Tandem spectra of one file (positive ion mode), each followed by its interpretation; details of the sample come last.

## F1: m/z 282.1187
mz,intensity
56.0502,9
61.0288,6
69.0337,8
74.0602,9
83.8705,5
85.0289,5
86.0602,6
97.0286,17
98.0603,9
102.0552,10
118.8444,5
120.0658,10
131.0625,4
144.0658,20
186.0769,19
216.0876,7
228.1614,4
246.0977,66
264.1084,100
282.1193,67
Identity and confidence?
Likely formula C10H19NO8 ([M+H]+, ion C10H20NO8+). Estimated probability 0.95. Retention 87 s.
Structure candidates for C10H19NO8 [M+H]+, most likely first: CC(O)C(NCC1(O)OCC(O)C(O)C1O)C(=O)O 0.13; CC(O)C(NC(C=O)C(O)C(O)C(O)CO)C(=O)O (in silico) 0.09; CC(O)C(N)C(=O)OC(C=O)C(O)C(O)C(O)CO 0.07; CC(OCC1OC(O)C(O)C(O)C1O)C(N)C(=O)O 0.05; other 0.66
Peaks: 56.0502 C3H6N+; 61.0288 C2H5O2+; 69.0337 C4H5O+; 74.0602 C3H8NO+; 85.0289 C4H5O2+; 86.0602 C4H8NO+; 97.0286 C5H5O2+; 98.0603 C5H8NO+; 102.0552 C4H8NO2+; 120.0658 C4H10NO3+; 144.0658 C6H10NO3+; 186.0769 C8H12NO4+ loss of C2H8O4; 216.0876 C9H14NO5+ loss of CH6O3; 246.0977 C10H16NO6+ loss of 2 H2O; 264.1084 C10H18NO7+ loss of H2O; 282.1193 precursor

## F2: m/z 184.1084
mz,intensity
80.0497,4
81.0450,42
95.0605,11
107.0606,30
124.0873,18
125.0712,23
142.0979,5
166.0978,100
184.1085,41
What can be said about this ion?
Likely formula C8H13N3O2 ([M+H]+, ion C8H14N3O2+). Estimated probability 0.99. Retention 88 s.
Structure candidates for C8H13N3O2 [M+H]+, most likely first: N-[(2S)-1-hydroxy-3-(1H-imidazol-5-yl)propan-2-yl]acetamide, CC(=O)NC(CO)Cc1c[nH]cn1 (in silico) 0.21; other 0.79
Peaks: 81.0450 C4H5N2+; 95.0605 C5H7N2+ loss of C3H7NO2; 107.0606 C6H7N2+ loss of C2H7NO2; 124.0873 C6H10N3+ loss of C2H4O2; 125.0712 C6H9N2O+ loss of C2H5NO; 142.0979 C6H12N3O+ loss of C2H2O; 166.0978 C8H12N3O+ loss of H2O; 184.1085 precursor

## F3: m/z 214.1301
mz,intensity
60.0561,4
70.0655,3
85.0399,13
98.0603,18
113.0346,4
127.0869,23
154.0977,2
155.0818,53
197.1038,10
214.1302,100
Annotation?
Likely formula C8H15N5O2 ([M+H]+, ion C8H16N5O2+). Class: Carboxylic acids and derivatives. Estimated probability 1.00. Retention 89 s.
Structure candidates for C8H15N5O2 [M+H]+, most likely first: 2-[3-[(2S)-3,6-dioxopiperazin-2-yl]propyl]guanidine, NC(N)=NCCCC1NC(=O)CNC1=O 0.46; other 0.54
Peaks: 70.0655 C4H8N+; 85.0399 C3H5N2O+; 98.0603 C5H8NO+; 113.0346 C4H5N2O2+; 127.0869 C6H11N2O+ loss of C2H5N3O; 155.0818 C7H11N2O2+ loss of CH5N3; 197.1038 C8H13N4O2+ loss of NH3; 214.1302 precursor

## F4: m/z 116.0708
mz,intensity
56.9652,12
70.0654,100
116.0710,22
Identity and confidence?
C5H9NO2, seen as [M+H]+; assigned to Proline, O=C(O)C1CCCN1. Class: Carboxylic acids and derivatives. Estimated probability 0.92. Retention 90 s.
Structure candidates for C5H9NO2 [M+H]+, most likely first: Proline, O=C(O)C1CCCN1 0.92; other 0.08
Peaks: 70.0654 C4H8N+ pyrrolinium (proline/pyrrolidine immonium); 116.0710 precursor

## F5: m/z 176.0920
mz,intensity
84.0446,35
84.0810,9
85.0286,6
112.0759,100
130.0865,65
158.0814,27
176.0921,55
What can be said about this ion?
C7H13NO4, [M+H]+, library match (level 2). SMILES CCNC(CCC(=O)O)C(=O)O. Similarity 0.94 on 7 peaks. Retention 91 s.
Peaks: 84.0446 C4H6NO+ loss of C3H8O3; 84.0810 C5H10N+ loss of C2H4O4; 85.0286 C4H5O2+ loss of C3H9NO2; 112.0759 C6H10NO+ loss of CH2O2 + H2O; 130.0865 C6H12NO2+ loss of CH2O2; 158.0814 C7H12NO3+ loss of H2O; 176.0921 precursor

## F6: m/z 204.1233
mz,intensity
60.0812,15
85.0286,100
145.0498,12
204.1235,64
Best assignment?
Composition C9H18NO4+; not identified further. Class: Carboxylic acids and derivatives. Estimated probability 1.00. Retention 91 s.
Peaks: 60.0812 C3H10N+; 85.0286 C4H5O2+; 145.0498 C6H9O4+ loss of C3H9N; 204.1235 precursor

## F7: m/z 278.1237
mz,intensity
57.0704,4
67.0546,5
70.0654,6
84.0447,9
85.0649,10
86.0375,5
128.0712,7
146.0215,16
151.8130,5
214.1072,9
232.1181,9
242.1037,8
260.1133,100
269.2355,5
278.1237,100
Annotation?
Likely formula C11H19NO7 ([M+H]+, ion C11H20NO7+). Class: Carboxylic acids and derivatives. Estimated probability 0.95. Retention 92 s.
Structure candidates for C11H19NO7 [M+H]+, most likely first: N-(1-Deoxy-1-fructosyl)proline, O=C(O)C1CCCN1CC1(O)OC(CO)C(O)C1O 0.26; O=C(O)C1CCCN1CC1(O)OCC(O)C(O)C1O 0.16; O=C(OCC1OC(O)C(O)C(O)C1O)C1CCCN1 0.04; O=CC(O)C(O)C(O)C(O)CN1CCCC1C(=O)O (in silico) 0.04; other 0.50
Peaks: 67.0546 C5H7+; 70.0654 C4H8N+; 84.0447 C4H6NO+; 85.0649 C5H9O+; 128.0712 C6H10NO2+; 214.1072 C10H16NO4+ loss of CH2O2 + H2O; 232.1181 C10H18NO5+ loss of CH2O2; 242.1037 C11H16NO5+ loss of 2 H2O; 260.1133 C11H18NO6+ loss of H2O; 278.1237 precursor

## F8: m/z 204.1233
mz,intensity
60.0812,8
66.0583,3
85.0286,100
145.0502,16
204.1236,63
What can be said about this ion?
Composition C9H18NO4+; not identified further. Class: Carboxylic acids and derivatives. Estimated probability 1.00. Retention 133 s.
Peaks: 60.0812 C3H10N+; 85.0286 C4H5O2+; 145.0502 C6H9O4+ loss of C3H9N; 204.1236 precursor

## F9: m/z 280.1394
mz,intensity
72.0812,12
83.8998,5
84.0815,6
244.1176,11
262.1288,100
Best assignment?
Composition C11H22NO7+; not identified further. Estimated probability 0.99. Retention 134 s.
Structure candidates for C11H21NO7 [M+H]+, most likely first: N-(1-deoxy-fructopyranos-1-yl)-valine betaine, CC(C)C(NCC1(O)OCC(O)C(O)C1O)C(=O)O 0.13; N-(1-Deoxy-1-fructosyl)valine, CC(C)C(NCC1(O)OC(CO)C(O)C1O)C(=O)O 0.09; CC(C)C(NCC(=O)C(O)C(O)C(O)CO)C(=O)O 0.07; CC(=O)NC1C(O)CC(C)(O)OC1C(O)C(O)CO 0.05; other 0.66
Peaks: 72.0812 C4H10N+; 84.0815 C5H10N+; 244.1176 C11H18NO5+ loss of 2 H2O; 262.1288 C11H20NO6+ loss of H2O

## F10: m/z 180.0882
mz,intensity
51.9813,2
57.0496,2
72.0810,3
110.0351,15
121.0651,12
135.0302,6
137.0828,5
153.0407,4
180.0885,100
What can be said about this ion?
Likely formula C7H9N5O ([M+H]+, ion C7H10N5O+). Class: Imidazopyrimidines. Estimated probability 0.94. Retention 268 s.
Structure candidates for C7H9N5O [M+H]+, most likely first: CN(C)c1nc2nc[nH]c2c(=O)[nH]1 0.21; N2-Ethyl-guanine, CCNc1nc2nc[nH]c2c(=O)[nH]1 0.06; other 0.73
Peaks: 110.0351 C4H4N3O+ loss of C3H6N2; 135.0302 C5H3N4O+ loss of C2H7N; 137.0828 C6H9N4+ loss of HNCO; 180.0885 precursor

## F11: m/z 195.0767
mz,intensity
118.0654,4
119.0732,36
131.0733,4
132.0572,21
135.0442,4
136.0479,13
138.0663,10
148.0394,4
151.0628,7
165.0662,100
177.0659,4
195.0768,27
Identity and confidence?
Composition C9H11N2O3+; not identified further. Class: Benzene and substituted derivatives. Estimated probability 1.00. Retention 283 s.
Peaks: 118.0654 C8H8N+ loss of CH3NO3; 119.0732 C8H9N+•; 135.0442 C8H7O2+ loss of CH4N2O; 165.0662 C8H9N2O2+ loss of CH2O; 195.0768 precursor

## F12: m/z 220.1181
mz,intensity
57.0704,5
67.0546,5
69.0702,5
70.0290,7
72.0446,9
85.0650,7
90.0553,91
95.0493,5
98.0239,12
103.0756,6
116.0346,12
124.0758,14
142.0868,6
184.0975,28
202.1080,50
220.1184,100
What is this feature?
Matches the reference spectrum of pantothenic acid. Formula C9H17NO5, ion [M+H]+, structure C(O)(C(=O)NCCC(=O)O)C(C)(C)CO. (Organic oxygen compounds > Organooxygen compounds). Retention 310 s.
Peaks: 67.0546 C5H7+; 69.0702 C5H9+; 70.0290 C3H4NO+; 72.0446 C3H6NO+; 85.0650 C5H9O+; 90.0553 C3H8NO2+; 95.0493 C6H7O+; 98.0239 C4H4NO2+; 103.0756 C5H11O2+ (*C(O)C(C)(C)CO); 116.0346 C4H6NO3+ (*C(=O)NCCC(=O)O); 124.0758 C7H10NO+ loss of C2H8O4; 142.0868 C7H12NO2+ loss of C2H6O3; 184.0975 C9H14NO3+ loss of 2 H2O; 202.1080 C9H16NO4+ loss of H2O; 220.1184 precursor

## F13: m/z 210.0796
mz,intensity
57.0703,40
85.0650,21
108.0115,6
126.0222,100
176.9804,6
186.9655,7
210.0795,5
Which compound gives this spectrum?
Composition C7H16NO4S+; not identified further. Class: Fatty Acyls. Estimated probability 1.00. Retention 325 s.
Peaks: 57.0703 C4H9+; 85.0650 C5H9O+; 108.0115 C2H6NO2S+; 126.0222 C2H8NO3S+ loss of C5H8O; 210.0795 precursor

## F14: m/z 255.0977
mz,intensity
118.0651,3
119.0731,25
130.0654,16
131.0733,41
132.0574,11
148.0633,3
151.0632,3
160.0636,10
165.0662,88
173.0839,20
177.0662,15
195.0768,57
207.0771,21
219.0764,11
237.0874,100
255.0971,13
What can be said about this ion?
Composition C11H15N2O5+; not identified further. Class: Benzene and substituted derivatives. Estimated probability 1.00. Retention 436 s.
Peaks: 119.0731 C8H9N+•; 130.0654 C9H8N+; 131.0733 C9H9N+•; 132.0574 C9H8O+•; 160.0636 C9H8N2O+•; 165.0662 C8H9N2O2+ loss of C3H6O3; 177.0662 C9H9N2O2+ loss of C2H6O3; 195.0768 C9H11N2O3+ loss of C2H4O2; 207.0771 C10H11N2O3+ loss of CH4O2; 219.0764 C11H11N2O3+ loss of 2 H2O; 237.0874 C11H13N2O4+ loss of H2O; 255.0971 precursor

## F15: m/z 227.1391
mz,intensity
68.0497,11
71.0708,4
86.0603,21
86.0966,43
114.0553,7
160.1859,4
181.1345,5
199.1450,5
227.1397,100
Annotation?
[M+H]+ of C11H18N2O3. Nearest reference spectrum cyclo(L-Leu-L-4-Hyp), CC(C)CC1NC(=O)C2CC(O)CN2C1=O; the fit is partial, so an isomer is as likely. (Organic acids and derivatives / Carboxylic acids and derivatives). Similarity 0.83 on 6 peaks. Retention 436 s.
Peaks: 68.0497 C4H6N+; 86.0603 C4H8NO+; 86.0966 C5H12N+; 114.0553 C5H8NO2+; 181.1345 C10H17N2O+ loss of CH2O2; 199.1450 C10H19N2O2+ loss of CO; 227.1397 precursor

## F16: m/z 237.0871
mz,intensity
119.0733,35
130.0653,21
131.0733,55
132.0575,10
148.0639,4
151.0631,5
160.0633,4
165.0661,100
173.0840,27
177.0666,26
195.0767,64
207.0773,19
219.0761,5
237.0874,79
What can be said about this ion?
Composition C11H13N2O4+; not identified further. Class: Benzene and substituted derivatives. Estimated probability 1.00. Possibly an in-source product of F14. Retention 437 s.
Peaks: 119.0733 C8H9N+•; 130.0653 C9H8N+; 131.0733 C9H9N+•; 132.0575 C9H8O+•; 165.0661 C8H9N2O2+ loss of C3H4O2; 177.0666 C9H9N2O2+ loss of C2H4O2; 195.0767 C9H11N2O3+ loss of C2H2O; 207.0773 C10H11N2O3+ loss of CH2O; 219.0761 C11H11N2O3+ loss of H2O; 237.0874 precursor

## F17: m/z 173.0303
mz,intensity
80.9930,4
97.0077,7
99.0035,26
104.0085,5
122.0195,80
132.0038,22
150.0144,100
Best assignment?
Unknown. Retention 522 s.

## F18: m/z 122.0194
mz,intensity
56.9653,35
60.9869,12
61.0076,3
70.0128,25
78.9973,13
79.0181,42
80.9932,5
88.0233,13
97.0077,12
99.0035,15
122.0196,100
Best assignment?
No confident match or formula. Retention 690 s.

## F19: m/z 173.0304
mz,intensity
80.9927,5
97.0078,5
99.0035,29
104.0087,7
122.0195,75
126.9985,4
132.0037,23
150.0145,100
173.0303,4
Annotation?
No annotation. Retention 748 s.

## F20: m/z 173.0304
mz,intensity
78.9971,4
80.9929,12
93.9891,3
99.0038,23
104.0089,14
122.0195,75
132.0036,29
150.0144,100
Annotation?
Unknown. Retention 756 s.

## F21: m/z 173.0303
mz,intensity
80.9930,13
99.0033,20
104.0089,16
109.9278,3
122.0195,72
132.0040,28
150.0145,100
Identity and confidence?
No annotation. Retention 914 s.

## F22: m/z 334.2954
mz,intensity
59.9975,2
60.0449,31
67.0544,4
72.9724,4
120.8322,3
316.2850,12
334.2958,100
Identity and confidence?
Likely formula C18H39NO4 ([M+H]+, ion C18H40NO4+). Estimated probability 0.94. Retention 947 s.
Peaks: 60.0449 C2H6NO+; 67.0544 C5H7+; 316.2850 C18H38NO3+ loss of H2O; 334.2958 precursor

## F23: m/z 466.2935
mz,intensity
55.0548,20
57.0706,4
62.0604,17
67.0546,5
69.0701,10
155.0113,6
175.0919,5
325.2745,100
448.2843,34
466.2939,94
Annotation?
[M+H]+ of LPE 17:1, C22H44NO7P (rule-based lipid annotation). Double-bond position and branching are not determined. Retention 1076 s.
Peaks: 55.0548 C4H7+; 62.0604 C2H8NO+; 67.0546 C5H7+; 69.0701 C5H9+; 155.0113 C3H8O5P+; 325.2745 C20H37O3+; 448.2843 C22H43NO6P+ loss of H2O; 466.2939 precursor

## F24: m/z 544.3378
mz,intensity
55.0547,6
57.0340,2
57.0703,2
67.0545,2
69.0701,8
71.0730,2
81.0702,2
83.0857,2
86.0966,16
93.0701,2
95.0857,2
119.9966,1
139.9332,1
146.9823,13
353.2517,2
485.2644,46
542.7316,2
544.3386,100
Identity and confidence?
Likely formula C26H52NO7P ([M+Na]+, ion C26H52NNaO7P+). Class: Glycerophospholipids. Estimated probability 0.99. Retention 1097 s.
Peaks: 55.0547 C4H7+; 57.0340 C3H5O+; 57.0703 C4H9+; 67.0545 C5H7+; 69.0701 C5H9+; 83.0857 C6H11+; 86.0966 C5H12N+; 93.0701 C7H9+; 95.0857 C7H11+; 146.9823 C2H5NaO4P+; 485.2644 C23H43NaO7P+ loss of C3H9N; 544.3386 precursor

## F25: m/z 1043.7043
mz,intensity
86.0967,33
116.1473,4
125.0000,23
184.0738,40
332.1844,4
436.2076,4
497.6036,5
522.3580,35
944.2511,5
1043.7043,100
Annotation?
Lipid LPC 18:1 (C26H52NO7P, [2M+H]+); chains and positions are not fixed. Another ion of the same compound would help confirm this. Estimated probability 0.91. Retention 1098 s.
Peaks: 86.0967 C5H12N+; 125.0000 C2H6O4P+; 184.0738 C5H15NO4P+; 332.1844 C12H31NO7P+; 1043.7043 precursor

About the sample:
Organism or sample type: Camellia sinensis
Mass spectrometer: Thermo Q-Exactive Focus
Material: dark tea leaves
Project: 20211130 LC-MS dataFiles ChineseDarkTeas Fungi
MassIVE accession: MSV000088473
